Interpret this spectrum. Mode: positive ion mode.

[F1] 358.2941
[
m/z 358.295 (9999) C20H40NO4+ (precursor)
m/z 344.847 (755)
m/z 340.284 (1968) C20H38NO3+
m/z 328.287 (2210)
m/z 312.291 (6171) C19H38NO2+
m/z 299.122 (1024)
m/z 282.776 (809)
m/z 282.280 (1186) C18H36NO+
m/z 277.237 (916) C15H33O4+
m/z 270.941 (782)
m/z 269.038 (944)
m/z 266.284 (1537) C18H36N+
m/z 241.102 (1024)
m/z 240.257 (701)
m/z 233.120 (674)
m/z 213.126 (862)
m/z 209.083 (674)
m/z 193.992 (727)
m/z 191.003 (674)
m/z 116.070 (782) C5H10NO2+
m/z 115.054 (809) C9H7+
m/z 84.082 (755) C5H10N+
]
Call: The ion is C20H40NO4+. Estimated probability 0.97. Eluted at 268 s.

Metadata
Source given for the study: Homo sapiens
MS platform: maXis
Study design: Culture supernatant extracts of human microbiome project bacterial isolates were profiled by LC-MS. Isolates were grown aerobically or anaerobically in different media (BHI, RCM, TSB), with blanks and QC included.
Setting: anaerobic
Medium: tryptic soy broth
Extract: SPE, 100% methanol elution
Material: culture supernatant
Method: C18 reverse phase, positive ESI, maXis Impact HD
Strain: Bacteroides fragilis 3 1 12
Study: HMP cultures full set
MassIVE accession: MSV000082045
